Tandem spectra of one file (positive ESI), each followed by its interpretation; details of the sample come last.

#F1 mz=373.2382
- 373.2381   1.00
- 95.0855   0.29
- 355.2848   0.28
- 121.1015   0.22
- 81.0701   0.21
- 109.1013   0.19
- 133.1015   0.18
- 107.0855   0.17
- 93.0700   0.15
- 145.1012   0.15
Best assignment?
Composition C23H33O4+; not identified further. Elutes at 5.4 min.
Assigned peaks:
- m/z 81.0701 C6H9+
- m/z 93.0700 C7H9+
- m/z 95.0855 C7H11+
- m/z 107.0855 C8H11+
- m/z 109.1013 C8H13+
- m/z 121.1015 C9H13+
- m/z 133.1015 C10H13+
- m/z 145.1012 C11H13+
- m/z 373.2381 C23H33O4+ (precursor)
Ranked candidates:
- CC12CCC(O)CC1=CCC1C2CCC2(C)C(O)(c3ccoc3)CCC12O as [M+H]+ 0.06
- C#CC1(O)CCC2C3C(C(C)=O)C=C4CC(O)CCC4(C)C3C(O)CC21C as [M+H]+ 0.05
- CC(=O)OC1CCC2(C)C(CCC3C4CC=C(C(C)=O)C4(C)CC(=O)C32)C1 as [M+H]+ 0.04
- Gitoxigenin, CC12CCC(O)CC1CCC1C2CCC2(C)C(C3=CC(=O)OC3)C(O)CC12O as [M+H-H2O]+ 0.03
- not listed 0.82

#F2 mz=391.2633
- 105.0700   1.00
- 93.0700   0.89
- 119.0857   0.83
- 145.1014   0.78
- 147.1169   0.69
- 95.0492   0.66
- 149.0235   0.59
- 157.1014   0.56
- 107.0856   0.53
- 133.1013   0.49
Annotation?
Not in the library, but it fragments like Fluoxymesterone (CC1(O)CCC2C3CCC4=CC(=O)CCC4(C)C3(F)C(O)CC21C) offset by +54.0470 = +C4H6. So [M+H]+ of C24H35FO3. The formula is firmer than the structure. Elutes at 5.4 min.
Assigned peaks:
- m/z 93.0700 C7H9+
- m/z 105.0700 C8H9+
- m/z 107.0856 C8H11+
- m/z 119.0857 C9H11+
- m/z 133.1013 C10H13+
- m/z 145.1014 C11H13+
- m/z 147.1169 C11H15+
- m/z 157.1014 C12H13+

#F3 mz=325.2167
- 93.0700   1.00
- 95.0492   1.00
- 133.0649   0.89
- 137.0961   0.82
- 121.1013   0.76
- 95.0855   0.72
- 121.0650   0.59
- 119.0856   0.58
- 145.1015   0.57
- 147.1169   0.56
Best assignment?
Composition C22H29O2+; not identified further. Elutes at 5.5 min.
Assigned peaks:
- m/z 93.0700 C7H9+
- m/z 95.0492 C6H7O+
- m/z 95.0855 C7H11+
- m/z 119.0856 C9H11+
- m/z 121.0650 C8H9O+
- m/z 121.1013 C9H13+
- m/z 133.0649 C9H9O+
- m/z 137.0961 C9H13O+
- m/z 145.1015 C11H13+
- m/z 147.1169 C11H15+

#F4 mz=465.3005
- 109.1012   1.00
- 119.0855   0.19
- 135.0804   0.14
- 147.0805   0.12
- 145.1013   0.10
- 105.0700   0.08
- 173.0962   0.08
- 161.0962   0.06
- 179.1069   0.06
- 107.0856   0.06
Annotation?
Composition C30H41O4+; not identified further. Likely class: Prenol lipids. Elutes at 5.5 min.
Assigned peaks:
- m/z 105.0700 C8H9+
- m/z 107.0856 C8H11+
- m/z 109.1012 C8H13+
- m/z 119.0855 C9H11+
- m/z 135.0804 C9H11O+
- m/z 145.1013 C11H13+
- m/z 147.0805 C10H11O+
- m/z 161.0962 C11H13O+
- m/z 173.0962 C12H13O+
- m/z 179.1069 C11H15O2+

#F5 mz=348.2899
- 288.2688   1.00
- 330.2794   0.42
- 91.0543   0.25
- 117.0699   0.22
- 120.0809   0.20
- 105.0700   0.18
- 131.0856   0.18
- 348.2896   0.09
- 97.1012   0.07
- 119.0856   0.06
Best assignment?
Composition C22H38NO2+; not identified further. Likely class: Benzene and substituted derivatives. Elutes at 5.5 min.
Assigned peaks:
- m/z 91.0543 C7H7+
- m/z 97.1012 C7H13+
- m/z 105.0700 C8H9+
- m/z 117.0699 C9H9+
- m/z 119.0856 C9H11+
- m/z 120.0809 C8H10N+
- m/z 131.0856 C10H11+
- m/z 288.2688 C20H34N+
- m/z 330.2794 C22H36NO+
- m/z 348.2896 C22H38NO2+ (precursor)

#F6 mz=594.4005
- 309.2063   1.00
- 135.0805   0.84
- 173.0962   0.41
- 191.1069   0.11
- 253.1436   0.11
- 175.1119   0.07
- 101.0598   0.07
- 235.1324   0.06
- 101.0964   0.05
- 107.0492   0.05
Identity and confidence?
Likely formula C33H52O8 ([M+NH4]+, ion C33H56NO8+). Likely class: Benzene and substituted derivatives. Elutes at 5.6 min.
Assigned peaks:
- m/z 101.0598 C5H9O2+
- m/z 101.0964 C6H13O+
- m/z 107.0492 C7H7O+
- m/z 135.0805 C9H11O+
- m/z 173.0962 C12H13O+
- m/z 175.1119 C12H15O+
- m/z 191.1069 C12H15O2+
- m/z 235.1324 C14H19O3+
- m/z 253.1436 C14H21O4+
- m/z 309.2063 C18H29O4+
Ranked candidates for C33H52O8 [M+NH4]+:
- CCCCOCCOCC(O)COc1ccc(C(C)(C)c2ccc(OCC(O)COCCOCCCC)cc2)cc1 (in silico) 0.21
- not listed 0.79

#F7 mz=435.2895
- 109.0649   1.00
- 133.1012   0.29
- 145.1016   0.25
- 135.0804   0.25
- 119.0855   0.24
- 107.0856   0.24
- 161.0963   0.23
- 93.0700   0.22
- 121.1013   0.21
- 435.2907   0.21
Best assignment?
Composition C29H39O3+; not identified further. Elutes at 5.6 min.
Assigned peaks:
- m/z 93.0700 C7H9+
- m/z 107.0856 C8H11+
- m/z 109.0649 C7H9O+
- m/z 119.0855 C9H11+
- m/z 121.1013 C9H13+
- m/z 133.1012 C10H13+
- m/z 135.0804 C9H11O+
- m/z 145.1016 C11H13+
- m/z 161.0963 C11H13O+
- m/z 435.2907 C29H39O3+ (precursor)

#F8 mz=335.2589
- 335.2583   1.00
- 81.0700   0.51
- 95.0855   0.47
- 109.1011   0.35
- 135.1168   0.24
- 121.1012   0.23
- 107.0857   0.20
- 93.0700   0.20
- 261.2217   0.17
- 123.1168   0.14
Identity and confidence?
Composition C21H35O3+; not identified further. Elutes at 5.6 min.
Assigned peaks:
- m/z 81.0700 C6H9+
- m/z 93.0700 C7H9+
- m/z 95.0855 C7H11+
- m/z 107.0857 C8H11+
- m/z 109.1011 C8H13+
- m/z 121.1012 C9H13+
- m/z 123.1168 C9H15+
- m/z 135.1168 C10H15+
- m/z 261.2217 C18H29O+
- m/z 335.2583 C21H35O3+ (precursor)

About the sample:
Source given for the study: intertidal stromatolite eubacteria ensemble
Acquired on: Q Exactive
Preparation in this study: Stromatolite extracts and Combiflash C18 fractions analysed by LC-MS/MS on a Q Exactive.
Setting: intertidal pool
Project: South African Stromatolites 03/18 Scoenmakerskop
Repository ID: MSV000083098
